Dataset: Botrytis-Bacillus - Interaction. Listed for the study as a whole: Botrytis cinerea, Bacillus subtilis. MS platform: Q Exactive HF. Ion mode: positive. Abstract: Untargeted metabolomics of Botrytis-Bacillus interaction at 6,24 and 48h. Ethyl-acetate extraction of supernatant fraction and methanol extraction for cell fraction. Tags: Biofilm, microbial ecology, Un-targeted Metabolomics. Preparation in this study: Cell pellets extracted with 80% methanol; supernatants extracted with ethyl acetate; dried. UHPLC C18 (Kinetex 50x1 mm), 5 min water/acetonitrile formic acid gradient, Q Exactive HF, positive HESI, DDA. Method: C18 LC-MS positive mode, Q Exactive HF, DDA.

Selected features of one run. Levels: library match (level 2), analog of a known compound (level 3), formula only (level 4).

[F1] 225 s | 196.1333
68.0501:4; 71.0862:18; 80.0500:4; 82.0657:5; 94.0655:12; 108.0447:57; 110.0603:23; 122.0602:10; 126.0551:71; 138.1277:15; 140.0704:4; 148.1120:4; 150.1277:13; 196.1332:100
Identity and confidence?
Composition C11H18NO2+; not identified further.
Assigned peaks: 68.0501 = C4H6N+; 71.0862 = C5H11+; 80.0500 = C5H6N+; 82.0657 = C5H8N+; 94.0655 = C6H8N+; 108.0447 = C6H6NO+ (loss of C5H12O); 110.0603 = C6H8NO+ (loss of C5H10O); 122.0602 = C7H8NO+ (loss of C4H10O); 126.0551 = C6H8NO2+ (loss of C5H10); 138.1277 = C9H16N+ (loss of C2H2O2); 140.0704 = C7H10NO2+ (loss of C4H8); 148.1120 = C10H14N+ (loss of CH4O2); 150.1277 = C10H16N+ (loss of CH2O2); 196.1332 = C11H18NO2+ (precursor)

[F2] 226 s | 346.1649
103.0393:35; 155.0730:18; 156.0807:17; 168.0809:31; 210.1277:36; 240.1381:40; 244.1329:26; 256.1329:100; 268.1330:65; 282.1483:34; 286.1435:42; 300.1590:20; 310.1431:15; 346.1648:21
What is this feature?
Ion C19H24NO5+, likely [M+H]+ of C19H23NO5; structure open.
Assigned peaks: 103.0393 = C4H7O3+; 155.0730 = C11H9N+•; 156.0807 = C11H10N+; 168.0809 = C12H10N+; 210.1277 = C15H16N+; 240.1381 = C16H18NO+; 244.1329 = C15H18NO2+; 256.1329 = C16H18NO2+ (loss of C3H6O3); 268.1330 = C17H18NO2+ (loss of C2H6O3); 346.1648 = C19H24NO5+ (precursor)

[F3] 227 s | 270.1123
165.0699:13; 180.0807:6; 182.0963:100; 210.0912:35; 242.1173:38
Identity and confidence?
Ion C16H16NO3+, likely [M+H]+ of C16H15NO3; structure open.
Assigned peaks: 165.0699 = C13H9+; 180.0807 = C13H10N+ (loss of C3H6O3); 182.0963 = C13H12N+ (loss of C3H4O3); 210.0912 = C14H12NO+ (loss of C2H4O2); 242.1173 = C15H16NO2+ (loss of CO)

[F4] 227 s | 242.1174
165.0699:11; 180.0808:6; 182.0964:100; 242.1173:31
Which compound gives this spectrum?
Composition C15H16NO2+; not identified further.
Assigned peaks: 165.0699 = C13H9+ (loss of C2H7NO2); 180.0808 = C13H10N+ (loss of C2H6O2); 182.0964 = C13H12N+ (loss of C2H4O2); 242.1173 = C15H16NO2+ (precursor)

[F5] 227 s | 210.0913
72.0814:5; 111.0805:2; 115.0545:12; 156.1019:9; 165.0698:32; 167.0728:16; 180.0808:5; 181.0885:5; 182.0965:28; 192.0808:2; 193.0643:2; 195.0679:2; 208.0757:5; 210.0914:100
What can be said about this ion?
Composition C14H12NO+; not identified further. Co-elutes with F3, which gives this ion as a fragment: possibly formed in the source.
Assigned peaks: 115.0545 = C9H7+ (loss of C5H5NO); 165.0698 = C13H9+ (loss of CH3NO); 167.0728 = C12H9N+•; 180.0808 = C13H10N+ (loss of CH2O); 181.0885 = C13H11N+•; 182.0965 = C13H12N+ (loss of CO); 192.0808 = C14H10N+ (loss of H2O); 193.0643 = C14H9O+ (loss of NH3); 210.0914 = C14H12NO+ (precursor)

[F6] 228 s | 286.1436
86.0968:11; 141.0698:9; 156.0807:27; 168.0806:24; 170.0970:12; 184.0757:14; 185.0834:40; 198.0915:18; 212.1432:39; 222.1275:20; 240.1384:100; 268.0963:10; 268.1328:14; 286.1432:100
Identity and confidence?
Composition C17H20NO3+; not identified further.
Assigned peaks: 86.0968 = C5H12N+; 141.0698 = C11H9+; 156.0807 = C11H10N+; 168.0806 = C12H10N+; 170.0970 = C12H12N+; 184.0757 = C12H10NO+; 185.0834 = C12H11NO+•; 198.0915 = C13H12NO+ (loss of C4H8O2); 212.1432 = C15H18N+ (loss of C2H2O3); 222.1275 = C16H16N+ (loss of CH2O2 + H2O); 240.1384 = C16H18NO+ (loss of CH2O2); 286.1432 = C17H20NO3+ (precursor)

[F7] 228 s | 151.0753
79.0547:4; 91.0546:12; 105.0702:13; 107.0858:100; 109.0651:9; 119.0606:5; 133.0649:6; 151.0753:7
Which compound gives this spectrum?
Ion C9H11O2+, likely [M+H]+ of C9H10O2; structure open. Likely class: Benzene and substituted derivatives.
Assigned peaks: 79.0547 = C6H7+ (loss of C3H4O2); 91.0546 = C7H7+ (loss of C2H4O2); 105.0702 = C8H9+ (loss of CH2O2); 107.0858 = C8H11+ (loss of CO2); 109.0651 = C7H9O+ (loss of C2H2O); 133.0649 = C9H9O+ (loss of H2O); 151.0753 = C9H11O2+ (precursor)
Candidates for C9H10O2 [M+H]+, with the chance of each: 0.23 3,4-Dimethylbenzoic acid, Cc1ccc(C(=O)O)cc1C; 0.09 Hydrocinnamic acid, O=C(O)CCc1ccccc1; 0.08 3,5-dimethylbenzoic acid, Cc1cc(C)cc(C(=O)O)c1; 0.07 2,3-dimethylbenzoic acid, Cc1cccc(C(=O)O)c1C; 0.05 2,4-dimethylbenzoic acid, Cc1ccc(C(=O)O)c(C)c1; 0.48 not listed

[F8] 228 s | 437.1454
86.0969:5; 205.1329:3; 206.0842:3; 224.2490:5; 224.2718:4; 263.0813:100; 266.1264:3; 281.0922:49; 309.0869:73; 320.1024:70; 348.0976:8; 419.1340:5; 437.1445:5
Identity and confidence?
Ion C22H21N4O6+, likely [M+H]+ of C22H20N4O6; structure open.
Assigned peaks: 86.0969 = C5H12N+; 263.0813 = C16H11N2O2+; 281.0922 = C16H13N2O3+; 309.0869 = C17H13N2O4+; 437.1445 = C22H21N4O6+ (precursor)

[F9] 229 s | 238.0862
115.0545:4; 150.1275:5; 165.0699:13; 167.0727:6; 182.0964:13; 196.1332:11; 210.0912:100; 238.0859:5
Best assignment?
Composition C15H12NO2+; not identified further.
Assigned peaks: 165.0699 = C13H9+ (loss of C2H3NO2); 182.0964 = C13H12N+ (loss of C2O2); 210.0912 = C14H12NO+ (loss of CO); 238.0859 = C15H12NO2+ (precursor)
Candidates, with the chance of each: 0.10 Amfenac, Nc1c(CC(=O)O)cccc1C(=O)c1ccccc1 as [M+H-H2O]+; 0.04 3-hydroxybenzo[b][1]benzazepine-11-carbaldehyde, O=CN1c2ccccc2C=Cc2cc(O)ccc21 as [M+H]+; 0.86 not listed

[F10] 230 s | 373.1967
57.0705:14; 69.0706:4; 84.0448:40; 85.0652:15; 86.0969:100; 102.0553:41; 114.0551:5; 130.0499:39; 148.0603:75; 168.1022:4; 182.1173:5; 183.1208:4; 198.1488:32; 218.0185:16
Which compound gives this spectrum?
Ion C17H29N2O7+, likely [M+H]+ of C17H28N2O7; structure open. Likely class: Carboxylic acids and derivatives.
Assigned peaks: 57.0705 = C4H9+; 69.0706 = C5H9+; 84.0448 = C4H6NO+; 85.0652 = C5H9O+; 86.0969 = C5H12N+; 102.0553 = C4H8NO2+; 114.0551 = C5H8NO2+; 130.0499 = C5H8NO3+; 148.0603 = C5H10NO4+; 182.1173 = C10H16NO2+; 198.1488 = C11H20NO2+; 218.0185 = C6H6N2O7+•

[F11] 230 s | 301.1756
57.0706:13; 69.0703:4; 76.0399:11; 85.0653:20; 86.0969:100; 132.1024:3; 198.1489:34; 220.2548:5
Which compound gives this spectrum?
Ion C14H25N2O5+, likely [M+H]+ of C14H24N2O5; structure open.
Assigned peaks: 57.0706 = C4H9+; 76.0399 = C2H6NO2+; 85.0653 = C5H9O+; 86.0969 = C5H12N+; 198.1489 = C11H20NO2+

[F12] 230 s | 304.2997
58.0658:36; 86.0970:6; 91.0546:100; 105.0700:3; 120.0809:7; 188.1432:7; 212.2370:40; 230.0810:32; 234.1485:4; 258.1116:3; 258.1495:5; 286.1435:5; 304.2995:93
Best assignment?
[M]+ of C21H38N: Benzododecinium, CCCCCCCCCCCC[N+](C)(C)Cc1ccccc1, or an isomer much like it.
Assigned peaks: 58.0658 = C3H8N+; 86.0970 = C5H12N+; 91.0546 = C7H7+; 120.0809 = C8H10N+; 212.2370 = C14H30N+ (loss of C7H8); 304.2995 = C21H38N+ (precursor)
Candidates for C21H38N [M]+, with the chance of each: 0.92 Benzododecinium, CCCCCCCCCCCC[N+](C)(C)Cc1ccccc1; 0.08 not listed

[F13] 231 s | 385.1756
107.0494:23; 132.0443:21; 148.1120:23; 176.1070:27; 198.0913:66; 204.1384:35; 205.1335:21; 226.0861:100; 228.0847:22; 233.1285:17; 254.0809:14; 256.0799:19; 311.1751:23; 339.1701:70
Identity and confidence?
Ion C21H25N2O5+, likely [M+H]+ of C21H24N2O5; structure open.
Assigned peaks: 107.0494 = C7H7O+; 132.0443 = C8H6NO+; 148.1120 = C10H14N+; 176.1070 = C11H14NO+; 198.0913 = C13H12NO+; 204.1384 = C13H18NO+; 205.1335 = C12H17N2O+; 226.0861 = C14H12NO2+; 233.1285 = C13H17N2O2+; 254.0809 = C15H12NO3+

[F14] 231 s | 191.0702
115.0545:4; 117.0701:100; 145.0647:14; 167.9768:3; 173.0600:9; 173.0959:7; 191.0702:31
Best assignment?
Composition C11H11O3+; not identified further.
Assigned peaks: 115.0545 = C9H7+ (loss of C2H4O3); 117.0701 = C9H9+ (loss of C2H2O3); 145.0647 = C10H9O+ (loss of CH2O2); 173.0600 = C11H9O2+ (loss of H2O); 191.0702 = C11H11O3+ (precursor)

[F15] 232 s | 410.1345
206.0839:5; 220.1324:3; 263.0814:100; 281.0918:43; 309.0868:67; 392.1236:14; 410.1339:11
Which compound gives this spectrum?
Ion C21H20N3O6+, likely [M+H]+ of C21H19N3O6; structure open.
Assigned peaks: 263.0814 = C16H11N2O2+; 281.0918 = C16H13N2O3+; 410.1339 = C21H20N3O6+ (precursor)
Candidates for C21H19N3O6 [M+H]+, with the chance of each: 0.16 CC(O)C(NC(=O)c1cc2c([nH]c3ccccc32)c(-c2ccc(CO)o2)n1)C(=O)O (in silico); 0.84 not listed

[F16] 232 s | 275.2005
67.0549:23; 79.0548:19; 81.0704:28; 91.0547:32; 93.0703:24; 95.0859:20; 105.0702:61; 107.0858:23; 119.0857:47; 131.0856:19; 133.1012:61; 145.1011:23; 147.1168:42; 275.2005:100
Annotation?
Composition C18H27O2+; not identified further.
Assigned peaks: 67.0549 = C5H7+; 79.0548 = C6H7+; 81.0704 = C6H9+; 91.0547 = C7H7+; 93.0703 = C7H9+; 95.0859 = C7H11+; 105.0702 = C8H9+; 107.0858 = C8H11+; 119.0857 = C9H11+; 131.0856 = C10H11+; 133.1012 = C10H13+; 145.1011 = C11H13+; 147.1168 = C11H15+; 275.2005 = C18H27O2+ (precursor)

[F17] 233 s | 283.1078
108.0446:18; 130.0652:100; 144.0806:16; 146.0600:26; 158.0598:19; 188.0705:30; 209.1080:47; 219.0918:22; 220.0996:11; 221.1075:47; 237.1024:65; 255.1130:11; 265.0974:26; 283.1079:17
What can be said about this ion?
Ion C16H15N2O3+, likely [M+H]+ of C16H14N2O3; structure open.
Assigned peaks: 108.0446 = C6H6NO+; 130.0652 = C9H8N+; 144.0806 = C10H10N+; 146.0600 = C9H8NO+; 158.0598 = C10H8NO+; 188.0705 = C11H10NO2+ (loss of C5H5NO); 209.1080 = C14H13N2+ (loss of C2H2O3); 219.0918 = C15H11N2+ (loss of CH2O2 + H2O); 220.0996 = C15H12N2+•; 221.1075 = C15H13N2+ (loss of CH2O3); 237.1024 = C15H13N2O+ (loss of CH2O2); 255.1130 = C15H15N2O2+ (loss of CO); 265.0974 = C16H13N2O2+ (loss of H2O); 283.1079 = C16H15N2O3+ (precursor)
Candidates for C16H14N2O3 [M+H]+, with the chance of each: 0.15 O=Cc1cccn1C(Cc1c[nH]c2ccccc12)C(=O)O (in silico); 0.85 not listed

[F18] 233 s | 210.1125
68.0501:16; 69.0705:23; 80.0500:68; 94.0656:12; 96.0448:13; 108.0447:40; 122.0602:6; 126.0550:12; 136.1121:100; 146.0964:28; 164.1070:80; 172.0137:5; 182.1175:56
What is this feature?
Composition C11H16NO3+; not identified further.
Assigned peaks: 68.0501 = C4H6N+; 69.0705 = C5H9+; 80.0500 = C5H6N+; 94.0656 = C6H8N+; 96.0448 = C5H6NO+; 108.0447 = C6H6NO+; 122.0602 = C7H8NO+ (loss of C4H8O2); 126.0550 = C6H8NO2+ (loss of C5H8O); 136.1121 = C9H14N+ (loss of C2H2O3); 146.0964 = C10H12N+ (loss of CH2O2 + H2O); 164.1070 = C10H14NO+ (loss of CH2O2); 182.1175 = C10H16NO2+ (loss of CO)

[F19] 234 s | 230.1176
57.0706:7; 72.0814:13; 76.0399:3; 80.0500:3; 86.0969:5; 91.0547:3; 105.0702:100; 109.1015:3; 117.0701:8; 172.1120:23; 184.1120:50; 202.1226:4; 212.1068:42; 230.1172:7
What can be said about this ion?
Ion C14H16NO2+, likely [M+H]+ of C14H15NO2; structure open.
Assigned peaks: 57.0706 = C4H9+; 72.0814 = C4H10N+; 105.0702 = C8H9+; 117.0701 = C9H9+; 172.1120 = C12H14N+ (loss of C2H2O2); 184.1120 = C13H14N+ (loss of CH2O2); 202.1226 = C13H16NO+ (loss of CO); 212.1068 = C14H14NO+ (loss of H2O); 230.1172 = C14H16NO2+ (precursor)
Candidates for C14H15NO2 [M+H]+, with the chance of each: 0.30 Ganodine, O=Cc1ccc(CO)n1CCc1ccccc1; 0.06 O=C(CO)c1cccn1CCc1ccccc1 (in silico); 0.64 not listed

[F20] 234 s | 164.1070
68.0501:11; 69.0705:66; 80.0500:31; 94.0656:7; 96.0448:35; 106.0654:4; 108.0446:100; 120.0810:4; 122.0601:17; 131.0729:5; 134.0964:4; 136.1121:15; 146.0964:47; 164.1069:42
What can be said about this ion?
Composition C10H14NO+; not identified further.
Assigned peaks: 68.0501 = C4H6N+ (loss of C6H8O); 69.0705 = C5H9+ (loss of C5H5NO); 80.0500 = C5H6N+ (loss of C5H8O); 94.0656 = C6H8N+ (loss of C4H6O); 96.0448 = C5H6NO+ (loss of C5H8); 106.0654 = C7H8N+ (loss of C3H6O); 108.0446 = C6H6NO+ (loss of C4H8); 122.0601 = C7H8NO+ (loss of C3H6); 136.1121 = C9H14N+ (loss of CO); 146.0964 = C10H12N+ (loss of H2O); 164.1069 = C10H14NO+ (precursor)

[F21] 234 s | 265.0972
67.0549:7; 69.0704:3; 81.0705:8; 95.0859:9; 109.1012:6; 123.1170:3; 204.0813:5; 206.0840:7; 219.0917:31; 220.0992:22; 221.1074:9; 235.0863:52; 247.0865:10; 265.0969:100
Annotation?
Ion C16H13N2O2+, likely [M+H]+ of C16H12N2O2; structure open.
Assigned peaks: 67.0549 = C5H7+; 204.0813 = C15H10N+ (loss of CH3NO2); 206.0840 = C14H10N2+•; 219.0917 = C15H11N2+ (loss of CH2O2); 220.0992 = C15H12N2+•; 221.1074 = C15H13N2+ (loss of CO2); 235.0863 = C15H11N2O+ (loss of CH2O); 247.0865 = C16H11N2O+ (loss of H2O); 265.0969 = C16H13N2O2+ (precursor)
Candidates for C16H12N2O2 [M+H]+, with the chance of each: 0.22 Perlolyrine, OCc1ccc(-c2nccc3c2[nH]c2ccccc23)o1; 0.05 [2-(9H-pyrido[3,4-b]indol-1-yl)furan-3-yl]methanol, OCc1ccoc1-c1nccc2c1[nH]c1ccccc12; 0.73 not listed

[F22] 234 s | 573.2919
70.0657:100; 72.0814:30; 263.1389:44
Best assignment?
Composition C29H41N4O8+; not identified further. This ion alone may not settle the call.
Assigned peaks: 70.0657 = C4H8N+; 72.0814 = C4H10N+; 263.1389 = C14H19N2O3+

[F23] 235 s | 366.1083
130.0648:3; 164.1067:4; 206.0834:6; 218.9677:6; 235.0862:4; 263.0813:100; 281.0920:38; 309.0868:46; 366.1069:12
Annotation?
Ion C19H16N3O5+, likely [M+H]+ of C19H15N3O5; structure open.
Assigned peaks: 263.0813 = C16H11N2O2+; 281.0920 = C16H13N2O3+ (loss of C3H3NO2); 366.1069 = C19H16N3O5+ (precursor)
Candidates for C19H15N3O5 [M+H]+, with the chance of each: 0.18 O=C(O)CNC(=O)c1cc2c([nH]c3ccccc32)c(-c2ccc(CO)o2)n1 (in silico); 0.82 not listed

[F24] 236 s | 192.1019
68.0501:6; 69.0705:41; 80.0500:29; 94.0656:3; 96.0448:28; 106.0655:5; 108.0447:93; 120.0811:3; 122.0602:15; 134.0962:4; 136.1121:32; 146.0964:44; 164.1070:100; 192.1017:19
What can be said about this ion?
Composition C11H14NO2+; not identified further.
Assigned peaks: 68.0501 = C4H6N+; 69.0705 = C5H9+; 80.0500 = C5H6N+; 96.0448 = C5H6NO+ (loss of C6H8O); 106.0655 = C7H8N+ (loss of C4H6O2); 108.0447 = C6H6NO+ (loss of C5H8O); 122.0602 = C7H8NO+ (loss of C4H6O); 136.1121 = C9H14N+ (loss of C2O2); 146.0964 = C10H12N+ (loss of CH2O2); 164.1070 = C10H14NO+ (loss of CO); 192.1017 = C11H14NO2+ (precursor)

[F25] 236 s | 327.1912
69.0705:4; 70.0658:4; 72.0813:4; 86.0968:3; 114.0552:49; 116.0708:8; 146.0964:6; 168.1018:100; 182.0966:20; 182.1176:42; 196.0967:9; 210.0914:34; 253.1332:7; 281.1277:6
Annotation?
Tentative composition C16H27N2O5+.
Assigned peaks: 69.0705 = C5H9+; 114.0552 = C5H8NO2+; 116.0708 = C5H10NO2+; 146.0964 = C10H12N+; 168.1018 = C9H14NO2+; 182.0966 = C13H12N+; 182.1176 = C10H16NO2+; 196.0967 = C10H14NO3+; 210.0914 = C14H12NO+

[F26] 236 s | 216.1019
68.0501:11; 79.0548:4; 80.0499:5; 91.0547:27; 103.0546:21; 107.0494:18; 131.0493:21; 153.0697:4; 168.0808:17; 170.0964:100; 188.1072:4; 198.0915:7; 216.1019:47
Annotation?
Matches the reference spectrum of 3-phenyl-2-pyrrolylpropanoic acid. Formula C13H13NO2, ion [M+H]+, structure O=C(O)C(Cc1ccccc1)n1cccc1.
Assigned peaks: 68.0501 = C4H6N+; 79.0548 = C6H7+; 80.0499 = C5H6N+; 91.0547 = C7H7+ benzyl/tropylium; 103.0546 = C8H7+; 107.0494 = C7H7O+; 131.0493 = C9H7O+ (loss of C4H7NO); 153.0697 = C12H9+ (loss of CH5NO2); 168.0808 = C12H10N+ (loss of CH4O2); 170.0964 = C12H12N+ (loss of CH2O2); 188.1072 = C12H14NO+ (loss of CO); 216.1019 = C13H14NO2+ (precursor)

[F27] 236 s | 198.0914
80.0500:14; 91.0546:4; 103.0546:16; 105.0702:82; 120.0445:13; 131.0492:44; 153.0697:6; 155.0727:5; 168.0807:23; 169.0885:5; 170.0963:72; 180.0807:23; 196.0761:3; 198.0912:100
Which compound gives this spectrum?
Composition C13H12NO+; not identified further.
Assigned peaks: 80.0500 = C5H6N+; 91.0546 = C7H7+; 103.0546 = C8H7+ (loss of C5H5NO); 105.0702 = C8H9+ (loss of C5H3NO); 120.0445 = C7H6NO+ (loss of C6H6); 131.0492 = C9H7O+ (loss of C4H5N); 153.0697 = C12H9+ (loss of CH3NO); 168.0807 = C12H10N+ (loss of CH2O); 170.0963 = C12H12N+ (loss of CO); 180.0807 = C13H10N+ (loss of H2O); 198.0912 = C13H12NO+ (precursor)

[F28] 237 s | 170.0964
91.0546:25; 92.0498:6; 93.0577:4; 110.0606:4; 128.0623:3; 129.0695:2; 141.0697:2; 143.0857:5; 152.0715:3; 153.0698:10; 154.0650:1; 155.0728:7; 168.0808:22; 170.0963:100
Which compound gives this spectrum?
Composition C12H12N+; not identified further. May be an in-source fragment.
Assigned peaks: 91.0546 = C7H7+ (loss of C5H5N); 92.0498 = C6H6N+ (loss of C6H6); 128.0623 = C10H8+•; 129.0695 = C10H9+ (loss of C2H3N); 141.0697 = C11H9+ (loss of CH3N); 143.0857 = C11H11+ (loss of HCN); 153.0698 = C12H9+ (loss of NH3); 154.0650 = C11H8N+ (loss of CH4); 155.0728 = C11H9N+•; 170.0963 = C12H12N+ (precursor)

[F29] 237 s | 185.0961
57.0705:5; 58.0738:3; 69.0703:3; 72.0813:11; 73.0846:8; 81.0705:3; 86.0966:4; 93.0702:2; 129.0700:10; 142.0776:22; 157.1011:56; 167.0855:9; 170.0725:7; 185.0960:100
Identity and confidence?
Composition C13H13O+; not identified further.
Assigned peaks: 69.0703 = C5H9+; 81.0705 = C6H9+; 93.0702 = C7H9+ (loss of C6H4O); 129.0700 = C10H9+ (loss of C3H4O); 142.0776 = C11H10+•; 157.1011 = C12H13+ (loss of CO); 167.0855 = C13H11+ (loss of H2O); 170.0725 = C12H10O+•; 185.0960 = C13H13O+ (precursor)

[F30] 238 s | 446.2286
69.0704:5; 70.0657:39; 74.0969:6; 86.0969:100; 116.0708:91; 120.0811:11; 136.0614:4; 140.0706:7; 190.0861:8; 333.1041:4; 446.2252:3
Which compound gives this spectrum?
Ion C23H32N3O6+, likely [M+H]+ of C23H31N3O6; structure open.
Assigned peaks: 69.0704 = C5H9+; 70.0657 = C4H8N+; 74.0969 = C4H12N+; 86.0969 = C5H12N+; 116.0708 = C5H10NO2+; 120.0811 = C8H10N+; 140.0706 = C7H10NO2+; 190.0861 = C11H12NO2+; 446.2252 = C23H32N3O6+ (precursor)

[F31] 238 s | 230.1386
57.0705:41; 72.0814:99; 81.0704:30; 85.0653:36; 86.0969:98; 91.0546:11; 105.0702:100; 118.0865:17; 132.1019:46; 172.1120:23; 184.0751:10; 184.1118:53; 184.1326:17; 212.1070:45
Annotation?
Ion C11H20NO4+, likely [M+H]+ of C11H19NO4; structure open. Likely class: Carboxylic acids and derivatives.
Assigned peaks: 57.0705 = C4H9+; 72.0814 = C4H10N+; 81.0704 = C6H9+; 85.0653 = C5H9O+; 86.0969 = C5H12N+; 91.0546 = C7H7+; 105.0702 = C8H9+; 118.0865 = C5H12NO2+; 132.1019 = C6H14NO2+ (loss of C5H6O2)

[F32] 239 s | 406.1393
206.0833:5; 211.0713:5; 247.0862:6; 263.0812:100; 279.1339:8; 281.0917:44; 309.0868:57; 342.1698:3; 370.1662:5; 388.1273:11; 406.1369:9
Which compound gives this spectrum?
Ion C22H20N3O5+, likely [M+H]+ of C22H19N3O5; structure open.
Assigned peaks: 211.0713 = C9H11N2O4+; 263.0812 = C16H11N2O2+; 309.0868 = C17H13N2O4+ (loss of C5H7NO); 406.1369 = C22H20N3O5+ (precursor)
Candidates for C22H19N3O5 [M+H]+, with the chance of each: 0.21 O=C(O)C1CCCN1C(=O)c1cc2c([nH]c3ccccc32)c(-c2ccc(CO)o2)n1 (in silico); 0.79 not listed

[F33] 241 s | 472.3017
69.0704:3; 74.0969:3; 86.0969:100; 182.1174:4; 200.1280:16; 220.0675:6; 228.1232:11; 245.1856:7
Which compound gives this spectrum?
Composition C23H42N3O7+; not identified further.
Assigned peaks: 86.0969 = C5H12N+; 200.1280 = C10H18NO3+; 228.1232 = C11H18NO4+
